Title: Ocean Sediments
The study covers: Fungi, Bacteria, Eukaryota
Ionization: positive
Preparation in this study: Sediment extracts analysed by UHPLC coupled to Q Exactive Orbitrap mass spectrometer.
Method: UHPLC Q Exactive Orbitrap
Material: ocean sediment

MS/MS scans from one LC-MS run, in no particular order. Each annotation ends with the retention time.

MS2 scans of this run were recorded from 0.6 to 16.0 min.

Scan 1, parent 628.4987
87.045 [67] = C4H7O2+, 89.060 [1000] = C4H9O2+, 133.086 [674] = C6H13O3+, 177.112 [214] = C8H17O4+, 415.253 [233] = C18H39O10+
Scan 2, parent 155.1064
95.086 [315] = C7H11+ loss of C2H4O2, 97.065 [587] = C6H9O+ loss of C3H6O, 109.065 [41] = C7H9O+ loss of C2H6O, 109.101 [83] = C8H13+ loss of CH2O2, 113.096 [1000] = C7H13O+ loss of C2H2O
127.073 [47], 137.096 [57] = C9H13O+ loss of H2O, 155.106 [156] = C9H15O2+ (precursor)
Scan 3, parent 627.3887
79.055 [239] = C6H7+, 81.070 [333] = C6H9+, 91.055 [251] = C7H7+, 93.070 [366] = C7H9+, 95.050 [147] = C6H7O+
95.086 [413] = C7H11+, 97.065 [136], 105.070 [352] = C8H9+, 107.086 [843] = C8H11+, 109.065 [452] = C7H9O+
109.102 [295] = C8H13+, 111.081 [182] = C7H11O+, 119.086 [247] = C9H11+, 121.101 [290] = C9H13+, 123.081 [157] = C8H11O+
123.117 [180] = C9H15+, 133.101 [213] = C10H13+, 135.081 [1000] = C9H11O+, 135.117 [167] = C10H15+, 137.096 [141] = C9H13O+
145.101 [154] = C11H13+, 147.117 [139] = C11H15+, 153.055 [205], 157.101 [140] = C12H13+, 159.117 [153] = C12H15+
161.096 [146] = C11H13O+, 163.112 [232] = C11H15O+, 173.133 [165] = C13H17+
Scan 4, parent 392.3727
71.086 [197] = C5H11+, 72.089 [50], 85.102 [122] = C6H13+, 89.060 [1000], 90.064 [103]
97.102 [46] = C7H13+, 107.071 [50] = C4H11O3+, 133.086 [293], 134.089 [53], 151.097 [490] = C6H15O4+
182.081 [165], 195.123 [83], 196.126 [48], 251.118 [109], 347.316 [281] = C20H43O4+ loss of C2H7N
392.372 [70] = C22H50NO4+ (precursor)
Scan 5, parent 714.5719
71.086 [835] = C5H11+, 73.066 [158] = C4H9O+, 83.086 [95] = C6H11+, 85.102 [724] = C6H13+, 87.045 [128] = C4H7O2+
87.081 [62] = C5H11O+, 89.060 [1000], 97.102 [175] = C7H13+, 99.117 [108] = C7H15+, 111.117 [149] = C8H15+
113.133 [68] = C8H17+, 117.091 [365] = C6H13O2+, 131.107 [104] = C7H15O2+, 133.086 [204], 161.117 [41] = C8H17O3+
169.195 [100] = C12H25+, 175.133 [130] = C9H19O3+, 177.113 [62], 213.221 [160] = C14H29O+, 221.139 [83]
257.247 [171], 301.274 [314] = C18H37O3+, 714.563 [44]
Scan 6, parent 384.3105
71.086 [366] = C5H11+, 81.071 [45], 85.102 [406] = C6H13+, 89.060 [329], 91.055 [51]
93.070 [179] = C7H9+, 95.050 [75] = C6H7O+, 95.086 [53], 115.087 [51], 121.065 [826] = C8H9O+
133.086 [148], 139.075 [72] = C8H11O2+, 165.091 [476] = C10H13O2+, 227.128 [1000] = C12H19O4+, 254.248 [75]
343.223 [47]
Scan 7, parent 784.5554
81.070 [117] = C6H9+, 93.070 [119] = C7H9+, 95.086 [147] = C7H11+, 107.086 [1000] = C8H11+, 109.065 [95] = C7H9O+
109.102 [116] = C8H13+, 121.101 [109] = C9H13+, 123.081 [309] = C8H11O+, 125.096 [838] = C8H13O+, 133.101 [81] = C10H13+
135.080 [232] = C9H11O+, 139.112 [91] = C9H15O+, 149.096 [479] = C10H13O+, 153.091 [545] = C9H13O2+, 159.117 [81] = C12H15+
167.107 [408] = C10H15O2+, 177.128 [82] = C12H17O+, 185.117 [785] = C10H17O3+, 237.148 [81] = C14H21O3+, 247.169 [108] = C16H23O2+
265.180 [195] = C16H25O3+, 393.297 [122], 394.300 [103], 407.278 [75], 461.326 [188] = C28H45O5+
653.442 [131] = C40H61O7+, 671.452 [421] = C40H63O8+, 689.462 [178] = C40H65O9+ loss of C3H13NO2
Scan 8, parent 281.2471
71.086 [450] = C5H11+, 81.071 [896] = C6H9+, 83.086 [1000] = C6H11+, 85.102 [269] = C6H13+, 93.071 [407] = C7H9+
95.086 [938] = C7H11+, 97.065 [262] = C6H9O+, 97.102 [595] = C7H13+, 107.086 [455] = C8H11+, 109.102 [671] = C8H13+
111.081 [200] = C7H11O+, 111.117 [227] = C8H15+, 119.049 [334], 121.101 [470] = C9H13+, 123.117 [342] = C9H15+
133.102 [180] = C10H13+, 135.117 [415] = C10H15+, 139.112 [232] = C9H15O+, 149.132 [312] = C11H17+, 157.102 [178]
163.148 [216] = C12H19+, 171.080 [245], 177.165 [189] = C13H21+, 183.118 [185], 213.128 [256]
242.249 [527], 247.243 [332], 265.253 [225]
Scan 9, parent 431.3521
71.086 [106] = C5H11+, 81.071 [92] = C6H9+, 83.086 [73] = C6H11+, 85.102 [78] = C6H13+, 95.086 [110] = C7H11+
97.102 [59] = C7H13+, 109.102 [68] = C8H13+, 137.060 [92] = C8H9O2+, 151.075 [313] = C9H11O2+, 161.060 [52] = C10H9O2+
165.055 [85] = C9H9O3+, 165.091 [115] = C10H13O2+, 167.070 [1000] = C9H11O3+, 175.075 [48] = C11H11O2+, 177.091 [53] = C11H13O2+
179.070 [55] = C10H11O3+, 181.086 [55] = C10H13O3+, 189.091 [83] = C12H13O2+, 193.086 [103] = C11H13O3+, 203.107 [57] = C13H15O2+
207.102 [133] = C12H15O3+, 217.122 [48] = C14H17O2+, 221.117 [51] = C13H17O3+, 390.150 [54], 413.340 [51]
431.352 [447] = C28H47O3+ (precursor)
Scan 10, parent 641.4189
81.070 [178] = C6H9+, 91.055 [315] = C7H7+, 93.070 [468] = C7H9+, 95.086 [394] = C7H11+, 97.065 [468]
105.070 [404] = C8H9+, 107.086 [271] = C8H11+, 109.101 [341] = C8H13+, 113.096 [560], 119.086 [545] = C9H11+
121.102 [225] = C9H13+, 131.086 [272] = C10H11+, 133.101 [298] = C10H13+, 135.081 [237] = C9H11O+, 143.085 [260] = C11H11+
145.101 [288] = C11H13+, 147.080 [372] = C10H11O+, 149.096 [260] = C10H13O+, 155.107 [902], 157.101 [290] = C12H13+
159.080 [237] = C11H11O+, 169.101 [175] = C13H13+, 171.117 [182] = C13H15+, 173.096 [184] = C12H13O+, 173.132 [210] = C13H17+
199.148 [264], 209.133 [189] = C16H17+, 641.410 [1000]
Scan 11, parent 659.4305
71.086 [65], 81.070 [118] = C6H9+, 85.102 [75], 87.045 [70], 89.060 [334]
91.055 [69], 93.070 [90] = C7H9+, 95.086 [81] = C7H11+, 103.039 [82], 105.070 [131] = C8H9+
107.086 [121] = C8H11+, 109.102 [1000] = C8H13+, 119.086 [169] = C9H11+, 121.101 [101] = C9H13+, 131.085 [75] = C10H11+
133.086 [148], 133.101 [108] = C10H13+, 135.081 [97] = C9H11O+, 137.096 [65] = C9H13O+, 143.086 [84] = C11H11+
145.101 [94] = C11H13+, 147.080 [92] = C10H11O+, 149.096 [136] = C10H13O+, 157.101 [103] = C12H13+, 159.080 [81] = C11H11O+
161.096 [67] = C11H13O+, 171.117 [80] = C13H15+, 575.226 [152]
Scan 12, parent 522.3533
81.070 [41] = C6H9+, 86.097 [361] = C5H12N+, 91.058 [49], 104.107 [950] = C5H14NO+, 125.000 [178] = C2H6O4P+
182.081 [91] = C9H12NO3+, 184.073 [1000] = C5H15NO4P+, 251.119 [47], 300.062 [49], 301.059 [41]
392.160 [79], 504.345 [91] = C26H51NO6P+ loss of H2O
Scan 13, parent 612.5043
71.086 [200] = C5H11+, 73.065 [53] = C4H9O+, 83.086 [52] = C6H11+, 85.102 [178] = C6H13+, 87.045 [54] = C4H7O2+
89.060 [1000], 97.102 [62] = C7H13+, 107.071 [42] = C4H11O3+, 111.117 [42] = C8H15+, 117.091 [73] = C6H13O2+
133.086 [631], 177.112 [245], 221.139 [43], 285.279 [111] = C18H37O2+, 329.304 [73]
371.227 [109] = C16H35O9+, 567.447 [170] = C30H63O9+ loss of C2H7N, 612.501 [462] = C32H70NO9+ (precursor)
Scan 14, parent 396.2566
79.055 [98] = C6H7+, 81.071 [409] = C6H9+, 83.086 [80] = C6H11+, 85.066 [19] = C5H9O+, 93.070 [146] = C7H9+
95.086 [349] = C7H11+, 97.102 [59] = C7H13+, 105.001 [23] = C3H5O2S+, 107.086 [94] = C8H11+, 109.102 [89] = C8H13+
114.038 [53] = C5H8NS+, 121.101 [396] = C9H13+, 123.117 [129] = C9H15+, 135.117 [327] = C10H15+, 137.133 [99] = C10H17+
149.133 [110] = C11H17+, 151.148 [20] = C11H19+, 160.043 [198] = C6H10NO2S+, 163.148 [32] = C12H19+, 219.211 [169] = C16H27+
237.221 [38] = C16H29O+, 396.257 [1000] = C22H38NO3S+ (precursor)
Scan 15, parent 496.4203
89.060 [1000], 133.086 [555], 177.112 [191], 195.123 [43] = C8H19O5+, 283.175 [589] = C12H27O7+
Scan 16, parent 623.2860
135.081 [28] = C9H11O+, 407.222 [37] = C26H31O4+, 421.240 [52], 429.207 [43] = C28H29O4+, 444.233 [37] = C32H30NO+
457.244 [40], 458.250 [40] = C33H32NO+, 459.216 [66] = C27H29N3O4+•, 460.223 [34] = C27H30N3O4+, 461.189 [41]
472.226 [46], 475.215 [28], 476.219 [117] = C27H30N3O5+, 485.235 [160], 503.244 [101]
513.229 [32], 515.244 [115], 517.260 [31], 521.255 [74] = C32H33N4O3+, 531.240 [290] = C33H31N4O3+ loss of C3H8O3
545.255 [542] = C34H33N4O3+ loss of C2H6O3, 549.249 [141], 559.234 [125] = C34H31N4O4+ loss of C2H8O2, 564.270 [49], 573.250 [102] = C35H33N4O4+ loss of CH6O2
591.260 [481] = C35H35N4O5+ loss of CH4O, 605.276 [402] = C36H37N4O5+ loss of H2O, 623.287 [1000] = C36H39N4O6+ (precursor)

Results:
1 (628.4987): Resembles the [M+NH4]+ spectrum of Polidocanol (CCCCCCCCCCCCOCCOCCOCCOCCOCCOCCOCCOCCOCCO, m/z 600.4681); the precursor differs by +C2H4. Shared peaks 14, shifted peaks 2. Ion C32H70NO10+, neutral C32H66O10. The formula is firmer than the structure. It comes off at 14.1 min.
2 (155.1064): Ion formula C9H15O2+; adduct and structure open. It comes off at 14.3 min.
3 (627.3887): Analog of carbenoxolone (CC1(C(=O)O)CCC2(C)CCC3(C)C(=CC(=O)C4C5(C)CCC(OC(=O)CCC(=O)O)C(C)(C)C5CCC43C)C2C1); mass difference +56.0262, +C3H4O. (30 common, 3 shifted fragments) Likely C37H54O8, observed as [M+H]+. Treat the relationship as a lead only. It comes off at 13.7 min.
4 (392.3727): Ion C22H50NO4+, likely [M+NH4]+ of C22H46O4; structure open. It comes off at 14.4 min.
Candidates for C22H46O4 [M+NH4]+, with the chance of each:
- 2-[2-(2-hexadecoxyethoxy)ethoxy]ethanol, CCCCCCCCCCCCCCCCOCCOCCOCCO: 0.50
- none of these: 0.50
5 (714.5719): Ion C37H80NO11+, likely [M+NH4]+ of C37H76O11; structure open. It comes off at 14.6 min.
6 (384.3105): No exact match. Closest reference: MG 18:3 ([M+NH4]+ 370.2952), shifted by +14.0157 (+CH2). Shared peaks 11, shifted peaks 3. Likely C22H38O4, observed as [M+NH4]+. Probably one more CH2 (methylated form or homolog); the site is not known. The link is tentative. It comes off at 13.3 min.
7 (784.5554): Ion C43H78NO11+, likely [M+NH4]+ of C43H74O11; structure open. It comes off at 14.8 min.
8 (281.2471): Ion formula C18H33O2+; adduct and structure open. It comes off at 13.4 min.
9 (431.3521): Ion formula C28H47O3+; adduct and structure open. Class: Prenol lipids. It comes off at 14.9 min.
10 (641.4189): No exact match. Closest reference: Fucoxanthin, CC(=O)OC1CC(C)(C)C(=C=CC(C)=CC=CC(C)=CC=CC=C(C)C=CC=C(C)C(=O)CC23OC2(C)CC(O)CC3(C)C)C(C)(O)C1 ([M+H]+ 659.4306), shifted by -18.0106 (-H2O). 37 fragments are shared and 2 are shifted. That gives C42H57O5+. The link is tentative. It comes off at 13.9 min.
11 (659.4305): Tentative: Fucoxanthin (C42H58O6, [M+H]+), CC(=O)OC1CC(C)(C)C(=C=CC(C)=CC=CC(C)=CC=CC=C(C)C=CC=C(C)C(=O)CC23OC2(C)CC(O)CC3(C)C)C(C)(O)C1, or a close isomer. It comes off at 13.9 min.
12 (522.3533): lysophosphatidylcholine; LPC 18:1; C26H52NO7P; [M+H]+. It comes off at 13.8 min.
13 (612.5043): Ion C32H70NO9+, likely [M+NH4]+ of C32H66O9; structure open. It comes off at 14.3 min.
Candidates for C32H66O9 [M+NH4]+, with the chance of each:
- CCCCCCCCCCCCCCCCOCCOCCOCCOCCOCCOCCOCCOCCO: 0.52
- none of these: 0.48
14 (396.2566): Tentative composition C22H38NO3S+. It comes off at 14.4 min.
15 (496.4203): Ion C26H58NO7+, likely [M+NH4]+ of C26H54O7; structure open. It comes off at 14.0 min.
Candidates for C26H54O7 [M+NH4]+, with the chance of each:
- 3,6,9,12,15,18-Hexaoxadotriacontan-1-ol, CCCCCCCCCCCCCCOCCOCCOCCOCCOCCOCCO: 0.30
- CCCCCCCCCCCCC(C)OCCOCCOCCOCCOCCOCCO (in silico): 0.07
- none of these: 0.63
16 (623.2860): Ion C36H39N4O6+, likely [M+H]+ of C36H38N4O6; structure open. Class: Tetrapyrroles and derivatives. It comes off at 14.7 min.
